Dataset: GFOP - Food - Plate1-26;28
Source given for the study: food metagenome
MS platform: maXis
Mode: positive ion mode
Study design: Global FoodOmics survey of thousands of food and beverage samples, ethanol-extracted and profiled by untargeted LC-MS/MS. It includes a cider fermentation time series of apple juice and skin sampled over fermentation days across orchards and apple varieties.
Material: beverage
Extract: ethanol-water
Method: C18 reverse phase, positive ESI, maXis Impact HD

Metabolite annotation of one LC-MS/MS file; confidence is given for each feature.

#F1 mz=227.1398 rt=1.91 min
m 5-20%: 121.0758 [C7H9N2+] / 122.0850 / 130.0666 [C9H8N+ loss of C2H11NO3] / 134.0818 [C5H12NO3+ loss of C6H7N] / 138.1123 / 147.0929 [C9H11N2+ loss of C2H8O3] / 148.1022 / 150.1138 / 156.0824 [C11H10N+ loss of H9NO3] / 157.0901 / 168.0819 / 179.1171 / 209.1299 [C11H17N2O2+ loss of H2O]
s above 20% of base peak: 136.1011 [C8H12N2+•] / 137.1077 [C8H13N2+ loss of C3H6O3] / 143.0738 [C10H9N+•] / 149.1089 [C9H13N2+ loss of C2H6O3] / 158.0973 / 161.1082 [C10H13N2+ loss of CH6O3] / 163.1239 [C10H15N2+ loss of CH2O2 + H2O] / 191.1196 [C11H15N2O+ loss of 2 H2O] / 227.1390 [precursor]
What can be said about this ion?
Ion C11H19N2O3+, likely [M+H]+ of C11H18N2O3; structure open. Class: Diazines. Confidence 0.96.

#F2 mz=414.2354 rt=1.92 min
m 5-20%: 123.0437 / 129.0656 [C5H9N2O2+] / 136.0751 [C6H8N4+•] / 165.0563 [C9H9O3+] / 169.1339 [C9H17N2O+] / 189.1239 [C8H17N2O3+] / 191.0705 [C11H11O3+] / 197.1304 [C10H17N2O2+] / 211.1459 [C11H19N2O2+] / 248.0947 / 268.1696 / 397.2222
s above 20% of base peak: 70.0654 [C4H8N+] / 127.0874 [C6H11N2O+] / 155.0811 [C5H9N5O+•] / 163.0386 [C7H5N3O2+•] / 183.1498 [C10H19N2O+] / 226.1199 [C10H16N3O3+] / 231.0651 / 266.1022 / 286.1753 [C8H24N5O6+] / 311.2089 [C15H27N4O3+]
Best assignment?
Ion C18H32N5O6+, likely [M+H]+ of C18H31N5O6; structure open. Class: Polypeptides. Confidence 0.95.

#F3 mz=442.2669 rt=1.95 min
w below 5%: 132.0668 [C5H10NO3+]
m 5-20%: 70.0669 / 86.0975 [C5H12N+] / 141.1023 [C7H13N2O+] / 169.0994 / 170.1374 / 184.1544 / 198.1310 / 212.1465 / 215.1028 [C9H15N2O4+] / 310.2125 [C16H28N3O3+] / 312.1569 [C14H22N3O5+] / 330.1859 / 344.1832 [C15H26N3O6+ loss of C5H10N2] / 442.2669 [precursor]
s above 20% of base peak: 133.0623 [C4H9N2O3+] / 169.1349 [C9H17N2O+] / 183.1505 [C10H19N2O+] / 197.1303 [C10H17N2O2+] / 211.1441 [C11H19N2O2+] / 232.1290 [C9H18N3O4+] / 329.1841 [C14H25N4O5+]
What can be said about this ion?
Ion C20H36N5O6+, likely [M+H]+ of C20H35N5O6; structure open. Class: Polypeptides. Confidence 0.95.
Candidates for C20H35N5O6 [M+H]+, with the chance of each: CCC(C)C(N)C(=O)N1CCCC1C(=O)NC(C(=O)NC(CC(N)=O)C(=O)O)C(C)C (in silico) 0.06; CC(C)CC(N)C(=O)N1CCCC1C(=O)NC(C(=O)NC(CC(N)=O)C(=O)O)C(C)C (in silico) 0.06; not listed 0.88

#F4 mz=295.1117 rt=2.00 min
w below 5%: 84.0462 / 120.0810 / 131.0488 [C9H7O+] / 146.0593 / 158.0612 / 158.0971 / 163.0416 / 176.0908 / 184.0763 / 187.0973 / 203.0833 / 204.1212 / 233.1205
m 5-20%: 91.0555 [C7H7+] / 130.0655 [C9H8N+] / 136.0766 [C8H10NO+] / 147.0929 [C9H11N2+] / 186.0927 [C12H12NO+] / 232.1169
s above 20% of base peak: 175.0875 [C10H11N2O+] / 203.1178 [C12H15N2O+ loss of C2H4O2S] / 231.1136 [C13H15N2O2+ loss of CH4OS]
What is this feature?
Ion C14H19N2O3S+, likely [M+H]+ of C14H18N2O3S; structure open. Class: Carboxylic acids and derivatives. Confidence 0.92.

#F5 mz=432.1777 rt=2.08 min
w below 5%: 86.0978 / 119.0510 / 120.0831 / 135.0687 / 147.0438 / 163.0407 / 175.1108 / 231.1097 / 251.1028 [C12H15N2O4+] / 345.1474 [C18H21N2O5+ loss of C3H5NO2] / 369.0956
m 5-20%: 123.0447 / 137.0794 / 158.0824 / 160.0767 / 165.0561 [C9H9O3+] / 182.0812 [C9H12NO3+] / 217.0515 / 224.1112
s above 20% of base peak: 136.0765 [C8H10NO+] / 178.0872 [C10H12NO2+] / 223.1083 [C11H15N2O3+]
Identity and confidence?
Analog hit: Tyr-Tyr-Tyr | NC(Cc1ccc(O)cc1)C(O)=NC(Cc1ccc(O)cc1)C(O)=NC(Cc1ccc(O)cc1)C(=O)O | [M+H]+ | delta -76.0313 | -C6H4. Likely C21H25N3O7, observed as [M+H]+. Treat the relationship as a lead only.

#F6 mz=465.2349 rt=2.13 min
w below 5%: 169.0503 / 196.0881 / 198.1316 / 214.1095 [C10H16NO4+] / 282.1549 / 355.1187 / 428.1858
m 5-20%: 70.0658 [C4H8N+] / 72.0826 / 136.0748 / 158.1004 / 182.0821 [C9H12NO3+] / 186.0961 / 281.1490 / 284.1639 / 378.2019 [C19H28N3O5+ loss of C3H5NO2] / 465.2333 [precursor]
s above 20% of base peak: 157.0978 [C7H13N2O2+] / 169.1342 [C9H17N2O+] / 185.0934 [C8H13N2O3+] / 195.0881 / 197.1286 [C10H17N2O2+]
Identity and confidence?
Ion C22H33N4O7+, likely [M+H]+ of C22H32N4O7; structure open. Class: Polypeptides. Confidence 0.98.
Candidates for C22H32N4O7 [M+H]+, with the chance of each: CC(C)C(NC(=O)C1CCCN1C(=O)C(N)CO)C(=O)NC(Cc1ccc(O)cc1)C(=O)O (in silico) 0.21; not listed 0.79

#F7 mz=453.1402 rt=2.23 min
m 5-20%: 131.0025 / 149.0126 / 151.0395 [C8H7O3+] / 175.0392 [C10H7O3+] / 207.0638 / 283.0852 / 303.0886 [C16H15O6+] / 305.0626
s above 20% of base peak: 123.0445 [C7H7O2+] / 139.0397 [C7H7O3+] / 147.0452 [C9H7O2+] / 163.0397 [C9H7O3+] / 165.0553 [C9H9O3+] / 181.0490 / 191.0365 / 195.0880 [C7H15O6+] / 205.0487 / 217.0514 [C12H9O4+] / 247.0611 [C13H11O5+] / 257.0636 / 275.0735 / 369.0967 [C20H17O7+ loss of CH8O4]
Annotation?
Ion C21H25O11+, likely [M+H]+ of C21H24O11; structure open. Confidence 0.98.
Candidates for C21H24O11 [M+H]+, with the chance of each: Catechin 6-C-glucoside, OCC1OC(c2c(O)cc3c(c2O)CC(O)C(c2ccc(O)c(O)c2)O3)C(O)C(O)C1O 0.13; not listed 0.87

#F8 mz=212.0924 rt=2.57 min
w below 5%: 106.0656 / 108.0784 / 132.0812 / 136.0451 / 137.0814 / 138.0869 / 139.1229 / 152.0934 / 194.0796
m 5-20%: 80.0513 / 87.0437 [C4H7O2+] / 118.0653 [C8H8N+ loss of C2H6O4] / 120.0821 / 149.0851 / 164.0719 [C9H10NO2+ loss of CH4O2] / 167.0906
s above 20% of base peak: 108.0449 [C6H6NO+] / 136.0764 [C8H10NO+ loss of C2H4O3] / 148.0754 / 166.0867 [C9H12NO2+ loss of CH2O2]
Which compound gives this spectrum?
Ion C10H14NO4+, likely [M+H]+ of C10H13NO4; structure open. Confidence 0.96.
Candidates for C10H13NO4 [M+H]+, with the chance of each: 4-[2-formyl-5-(hydroxymethyl)pyrrol-1-yl]butanoic acid, O=Cc1ccc(CO)n1CCCC(=O)O 0.33; 2-[2-formyl-5-(hydroxymethyl)pyrrol-1-yl]butanoic acid, CCC(C(=O)O)n1c(C=O)ccc1CO 0.04; not listed 0.63

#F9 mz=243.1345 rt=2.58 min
w below 5%: 87.1026
m 5-20%: 69.0701 [C5H9+] / 129.0652 / 132.1030 [C6H14NO2+] / 197.1284 [C10H17N2O2+ loss of CH2O2]
s above 20% of base peak: 84.0455 [C4H6NO+] / 86.0975 [C5H12N+]
Best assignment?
Composition C11H19N2O4+; not identified further. Class: Carboxylic acids and derivatives. Confidence 1.00.

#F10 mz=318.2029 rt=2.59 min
w below 5%: 103.0944 / 105.0364 / 132.1023 / 185.1301 / 187.1081 / 212.1272 / 231.1713
m 5-20%: 72.0822 / 86.0961 [C5H12N+] / 102.0930 / 114.0919 [C6H12NO+] / 115.0407 / 116.0694 / 120.0801 / 123.1183 [C9H15+] / 149.0605 [C9H9O2+] / 150.0651 / 160.1174 / 230.1390 [C11H20NO4+ loss of C3H8N2O] / 286.1628 / 316.2127
s above 20% of base peak: 159.1130 [C7H15N2O2+]
Which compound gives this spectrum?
Ion C14H28N3O5+, likely [M+H]+ of C14H27N3O5; structure open. Class: Carboxylic acids and derivatives. Confidence 0.95.
Candidates for C14H27N3O5 [M+H]+, with the chance of each: Ser-Val-Leu, CC(C)CC(NC(=O)C(NC(=O)C(N)CO)C(C)C)C(=O)O 0.13; Ser-Val-Ile, CCC(C)C(NC(=O)C(NC(=O)C(N)CO)C(C)C)C(=O)O 0.07; not listed 0.80

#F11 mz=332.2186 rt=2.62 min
w below 5%: 129.1015 / 185.1275
m 5-20%: 70.0652 [C4H8N+] / 86.0968 [C5H12N+] / 101.0694 / 105.0332 [C7H5O+] / 121.0851 / 128.1089 / 141.1001 / 150.0608 / 166.0897 / 169.0969 [C8H13N2O2+] / 174.1322 / 186.1495 [C10H20NO2+] / 187.1447 [C9H19N2O2+] / 188.0713 / 197.1284 [C10H17N2O2+] / 209.1063 / 312.1348
s above 20% of base peak: 120.0826 / 149.0608 [C9H9O2+] / 173.1299 [C8H17N2O2+]
Which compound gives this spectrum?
Ion C15H30N3O5+, likely [M+H]+ of C15H29N3O5; structure open. Confidence 0.94.
Candidates for C15H29N3O5 [M+H]+, with the chance of each: Thr-Val-Ile, CCC(C)C(NC(=O)C(NC(=O)C(N)C(C)O)C(C)C)C(=O)O 0.09; Thr-Val-Leu, CC(C)CC(NC(=O)C(NC(=O)C(N)C(C)O)C(C)C)C(=O)O 0.04; not listed 0.87

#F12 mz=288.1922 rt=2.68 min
w below 5%: 143.0454 [C5H7N2O3+] / 143.0796 / 151.0379 / 228.1225
m 5-20%: 72.0825 / 84.0460 / 91.0550 [C7H7+] / 120.0810 / 128.0864 / 128.1042 / 131.0501 [C9H7O+] / 132.1003 / 147.0364 / 175.1125 [C12H15O+] / 207.0659
s above 20% of base peak: 86.0972 [C5H12N+] / 123.0437 [C7H7O2+] / 129.1021 [C6H13N2O+] / 139.0410 / 143.1190 [C7H15N2O+] / 158.0820 [C7H12NO3+]
Best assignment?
Ion C13H26N3O4+, likely [M+H]+ of C13H25N3O4; structure open. Class: Carboxylic acids and derivatives. Confidence 0.95.

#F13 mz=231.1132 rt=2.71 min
w below 5%: 117.0579 / 118.0643 / 141.0687 / 155.0687 / 167.0724 / 170.0589 / 170.0952 / 172.0765 / 188.0689 / 196.0786 / 214.0889
m 5-20%: 130.0662 [C9H8N+ indolylmethyl (quinolinium)] / 144.0793 / 146.0597 / 154.0658 [C11H8N+ loss of C2H7NO2] / 156.0822 [C11H10N+ loss of C2H5NO2] / 157.0892 [C11H11N+•] / 159.1013 / 169.0870
s above 20% of base peak: 143.0732 [C10H9N+•] / 158.0969 [C11H12N+ loss of C2H3NO2] / 168.0813 [C12H10N+ loss of CH5NO2]
Best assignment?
C13H14N2O2, seen as [M+H]+. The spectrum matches Tetrahydroharman-3-carboxylic acid, CC1NC(C(=O)O)Cc2c1[nH]c1ccccc21 (MSI level 2). (Alkaloids and derivatives > Harmala alkaloids)

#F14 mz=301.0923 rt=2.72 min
m 5-20%: 72.0826 / 109.0297 [C6H5O2+] / 123.0444 [C7H7O2+] / 149.0613 [C9H9O2+] / 152.0427 / 165.0566 / 189.0538 / 191.0698 / 193.0509 [C10H9O4+] / 201.0552 [C12H9O3+] / 217.0497 [C12H9O4+ loss of CH8O4] / 229.0505 [C13H9O4+ loss of H8O4] / 235.0651 / 247.0609 [C13H11O5+ loss of 3 H2O]
s above 20% of base peak: 135.0446 [C8H7O2+] / 139.0398 [C7H7O3+] / 143.1188 / 151.0400 [C8H7O3+] / 163.0395 [C9H7O3+] / 177.0553 [C10H9O3+] / 181.0504 [C9H9O4+] / 205.0501 [C11H9O4+ loss of C2H8O4]
Identity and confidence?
Composition C13H17O8+; not identified further. Confidence 1.00.

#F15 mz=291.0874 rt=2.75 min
m 5-20%: 119.0454 / 119.0737 / 120.0814 / 127.0381 / 129.1027 / 130.1055 / 140.0424 / 143.0506 [C10H7O+] / 148.0470 / 165.0553 [C9H9O3+] / 170.0971 / 172.1125 / 179.0709 [C10H11O3+] / 188.0351 / 190.1220 / 207.0655 [C11H11O4+ loss of C4H4O2] / 216.1042 / 226.0842
s above 20% of base peak: 123.0446 [C7H7O2+] / 139.0394 [C7H7O3+] / 147.0444 [C9H7O2+] / 161.0612 [C10H9O2+]
What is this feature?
Composition C15H15O6+; not identified further. Class: Flavonoids. Possibly formed in the source. Confidence 1.00.

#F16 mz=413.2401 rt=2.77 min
w below 5%: 86.0974 [C5H12N+] / 103.0396 / 126.0551 / 139.0887 / 145.0512 / 185.1648 / 186.0940 / 189.1243 / 195.1134 / 201.1220 / 228.1341 / 282.1437 / 327.2087 / 413.2392 [precursor]
m 5-20%: 70.0668 / 127.0405 [C6H7O3+] / 158.0999 / 230.1581
s above 20% of base peak: 157.0977 [C7H13N2O2+] / 185.0920 [C8H13N2O3+] / 229.1552 [C11H21N2O3+] / 326.2079 [C16H28N3O4+ loss of C3H5NO2]
What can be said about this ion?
Ion C19H33N4O6+, likely [M+H]+ of C19H32N4O6; structure open. Class: Polypeptides. Confidence 0.99.
Candidates for C19H32N4O6 [M+H]+, with the chance of each: CCC(C)C(NC(=O)C1CCCN1C(=O)C1CCCN1C(=O)C(N)CO)C(=O)O (in silico) 0.07; CC(C)CC(NC(=O)C1CCCN1C(=O)C1CCCN1C(=O)C(N)CO)C(=O)O (in silico) 0.06; not listed 0.87

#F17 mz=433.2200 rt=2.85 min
w below 5%: 116.0717 / 140.0822 / 154.0617 / 206.0937 / 223.1194 [C10H15N4O2+] / 226.1186
m 5-20%: 112.0876 [C5H10N3+] / 115.0870 [C5H11N2O+] / 129.0660 [C5H9N2O2+] / 166.0870 [C9H12NO2+] / 181.0979 [C9H13N2O2+] / 227.1037 / 240.1461 [C10H18N5O2+] / 251.1142 [C11H15N4O3+] / 268.1408 [C11H18N5O3+] / 269.1254 [C11H17N4O4+] / 287.1543 / 305.1613 [C15H21N4O3+]
s above 20% of base peak: 120.0812 / 209.0925 [C10H13N2O3+] / 286.1516 [C11H20N5O4+] / 433.2199 [precursor]
What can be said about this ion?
Ion C20H29N6O5+, likely [M+H]+ of C20H28N6O5; structure open. Class: Polypeptides. Confidence 0.98.
Candidates, with the chance of each: N=C(N)NCCCC(NC(=O)C1CCC(=O)N1)C(=O)NC(Cc1ccccc1)C(=O)O as [M+H]+ (in silico) 0.14; Glu-Arg-Phe, NC(N)=NCCCC(NC(=O)C(N)CCC(=O)O)C(=O)NC(Cc1ccccc1)C(=O)O as [M+H-H2O]+ 0.04; not listed 0.82

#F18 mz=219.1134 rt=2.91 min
w below 5%: 72.0464 / 93.0704 / 105.0712 / 118.0658 / 130.0666 / 131.0518 / 131.0727 / 144.0810 / 147.0996 / 148.0758 / 156.0809 / 174.0938 / 191.1175 / 219.1131 [precursor]
m 5-20%: 91.0552 [C7H7+] / 103.0547 [C8H7+] / 113.0344 [C4H5N2O2+] / 121.0849 / 128.0596 / 129.0708 [C10H9+ loss of C2H6N2O2]
s above 20% of base peak: 120.0814 / 146.0965 [C10H12N+ loss of C2H3NO2]
Identity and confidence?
Ion C12H15N2O2+, likely [M+H]+ of C12H14N2O2; structure open. Class: Carboxylic acids and derivatives. Confidence 0.99.
Candidates for C12H14N2O2 [M+H]+, with the chance of each: Cyclo(L-Phe-Ala), CC1NC(=O)C(Cc2ccccc2)NC1=O 0.45; not listed 0.55

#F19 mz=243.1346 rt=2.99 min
w below 5%: 129.1004 / 141.0620
m 5-20%: 70.0667 / 84.0817 [C5H10N+] / 87.1010 / 110.0680 / 129.0638 / 152.1090 / 195.1547 / 241.1552
s above 20% of base peak: 84.0455 [C4H6NO+] / 86.0975 [C5H12N+] / 132.1016 [C6H14NO2+] / 197.1288 [C10H17N2O2+ loss of CH2O2]
Identity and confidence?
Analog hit: Pyroglutamylvaline | CC(C)C(NC(=O)C1CCC(=O)N1)C(=O)O | [M+H]+ | delta +14.0157 | +CH2. Ion C11H19N2O4+, neutral C11H18N2O4. Most simply one more CH2 (methylated form or homolog), position undetermined. The formula is firmer than the structure.

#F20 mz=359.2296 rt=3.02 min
w below 5%: 73.0845 / 123.0457 / 130.0701 / 158.0938 / 173.1323 / 197.1295 [C10H17N2O2+] / 215.1397 [C10H19N2O3+] / 242.1508
m 5-20%: 86.0974 [C5H12N+] / 130.1054 / 183.1135 [C9H15N2O2+] / 200.1402 [C9H18N3O2+] / 208.0980 / 228.1346 [C10H18N3O3+] / 229.1186 [C10H17N2O4+] / 231.1712 [C11H23N2O3+]
s above 20% of base peak: 72.0821 [C4H10N+] / 101.0716 [C4H9N2O+] / 129.0660 [C5H9N2O2+] / 129.1026 [C6H13N2O+] / 132.1023 [C6H14NO2+] / 157.0977 [C7H13N2O2+]
Identity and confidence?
Ion C16H31N4O5+, likely [M+H]+ of C16H30N4O5; structure open. Confidence 0.91.

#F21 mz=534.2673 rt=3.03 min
w below 5%: 140.0726 / 158.0933 [C6H12N3O2+] / 166.0869 [C9H12NO2+] / 167.0822 [C8H11N2O2+] / 175.1192 [C6H15N4O2+] / 195.0770 [C9H11N2O3+] / 241.1297 / 263.1395 [C14H19N2O3+] / 306.1644 / 334.1512 [C15H20N5O4+] / 369.1895 [C15H25N6O5+] / 475.2184 [C23H31N4O7+ loss of CH5N3]
m 5-20%: 112.0873 [C5H10N3+] / 115.0869 [C5H11N2O+] / 120.0813 / 185.0928 [C8H13N2O3+] / 213.0875 [C9H13N2O4+] / 305.1611 / 352.1620 [C15H22N5O5+] / 388.2012
s above 20% of base peak: 387.1992 [C15H27N6O6+] / 534.2670 [precursor]
Identity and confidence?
Ion C24H36N7O7+, likely [M+H]+ of C24H35N7O7; structure open. Confidence 0.91.
Candidates for C24H35N7O7 [M+H]+, with the chance of each: CC(O)C(NC(=O)C1CCC(=O)N1)C(=O)NC(CCCNC(=N)N)C(=O)NC(Cc1ccccc1)C(=O)O (in silico) 0.17; not listed 0.83

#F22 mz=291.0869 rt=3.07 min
w below 5%: 111.0446 [C6H7O2+] / 124.0481 / 127.0391 [C6H7O3+] / 133.0651 [C9H9O+] / 137.0235 [C7H5O3+] / 148.0478 / 151.0405 [C8H7O3+] / 153.0550 [C8H9O3+] / 162.0636 / 163.0395 [C9H7O3+] / 177.0558 [C10H9O3+] / 189.0551 [C11H9O3+]
m 5-20%: 119.0499 [C8H7O+] / 140.0431 / 143.0495 [C10H7O+] / 161.0603 [C10H9O2+] / 165.0554 [C9H9O3+] / 179.0712 [C10H11O3+] / 207.0660 [C11H11O4+ loss of C4H4O2]
s above 20% of base peak: 123.0445 [C7H7O2+] / 139.0394 [C7H7O3+] / 147.0447 [C9H7O2+]
Identity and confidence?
[M+H]+, C15H14O6, Oc1cc(O)c2c(c1)OC(c1ccc(O)c(O)c1)C(O)C2, epicatechin [level 2] The spectrum does not separate it from 3`,4,4`,5,7-Pentahydroxyflavan (Oc1cc(O)c2c(c1)OC(c1ccc(O)c(O)c1)CC2O). Compound class: Phenylpropanoids and polyketides / Flavonoids.

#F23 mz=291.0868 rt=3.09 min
w below 5%: 111.0450 [C6H7O2+] / 115.0549 [C9H7+] / 124.0483 / 133.0653 [C9H9O+] / 137.0239 [C7H5O3+] / 148.0481 / 151.0397 [C8H7O3+] / 153.0557 [C8H9O3+] / 162.0640 / 163.0396 [C9H7O3+] / 177.0552 [C10H9O3+]
m 5-20%: 119.0497 [C8H7O+] / 140.0432 / 143.0497 [C10H7O+] / 161.0602 [C10H9O2+] / 165.0551 [C9H9O3+] / 179.0706 [C10H11O3+] / 189.0554 [C11H9O3+] / 207.0658 [C11H11O4+ loss of C4H4O2]
s above 20% of base peak: 123.0447 [C7H7O2+] / 139.0395 [C7H7O3+] / 147.0446 [C9H7O2+]
Which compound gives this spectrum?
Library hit: epicatechin; C15H14O6; [M+H]+; Oc1cc(O)c2c(c1)OC(c1ccc(O)c(O)c1)C(O)C2. Could also be 3`,4,4`,5,7-Pentahydroxyflavan (Oc1cc(O)c2c(c1)OC(c1ccc(O)c(O)c1)CC2O). Belongs to Phenylpropanoids and polyketides / Flavonoids.

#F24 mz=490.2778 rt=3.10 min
w below 5%: 181.1082 / 230.1416 / 277.1560 / 296.1683 / 313.1792 [C15H25N2O5+]
m 5-20%: 86.0970 [C5H12N+] / 150.0917 [C9H12NO+] / 180.1026 [C10H14NO2+] / 217.1275 / 247.1439 [C14H19N2O2+] / 295.1659 [C15H23N2O4+] / 355.1864 [C17H27N2O6+] / 407.2383 / 436.2448 [C22H34N3O6+ loss of 3 H2O] / 455.2579 / 472.2672 [C22H38N3O8+ loss of H2O]
s above 20% of base peak: 198.1125 [C10H16NO3+] / 216.1239 [C10H18NO4+] / 229.1553 [C11H21N2O3+] / 234.1344 [C10H20NO5+] / 406.2338 [C21H32N3O5+ loss of CH8O4] / 454.2549 [C22H36N3O7+ loss of 2 H2O]
What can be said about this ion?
Ion C22H40N3O9+, likely [M+H]+ of C22H39N3O9; structure open. Class: Carboxylic acids and derivatives. Confidence 0.96.
Candidates for C22H39N3O9 [M+H]+, with the chance of each: CC(C)CC(NC(=O)C1CCCN1C(=O)C(NCC(=O)C(O)C(O)C(O)CO)C(C)C)C(=O)O (in silico) 0.06; CCC(C)C(NC(=O)C1CCCN1C(=O)C(NCC(=O)C(O)C(O)C(O)CO)C(C)C)C(=O)O (in silico) 0.05; not listed 0.89

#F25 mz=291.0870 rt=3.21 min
w below 5%: 84.0453 / 86.0973 / 102.0551 / 111.0448 [C6H7O2+] / 120.0808 / 124.0480 / 137.0249 [C7H5O3+] / 151.0396 [C8H7O3+]
m 5-20%: 119.0500 [C8H7O+] / 134.0969 / 140.0432 / 143.0496 [C10H7O+] / 158.0816 / 161.0585 / 165.0557 [C9H9O3+] / 176.0927 / 179.0712 [C10H11O3+] / 189.0549 [C11H9O3+] / 207.0654 [C11H11O4+ loss of C4H4O2]
s above 20% of base peak: 123.0447 [C7H7O2+] / 139.0395 [C7H7O3+] / 147.0444 [C9H7O2+]
Identity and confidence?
Neutral formula C15H14O6 ([M+H]+); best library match epicatechin, SMILES Oc1cc(O)c2c(c1)OC(c1ccc(O)c(O)c1)C(O)C2. Alternative with the same formula: 3`,4,4`,5,7-Pentahydroxyflavan (Oc1cc(O)c2c(c1)OC(c1ccc(O)c(O)c1)CC2O). Belongs to Phenylpropanoids and polyketides / Flavonoids.
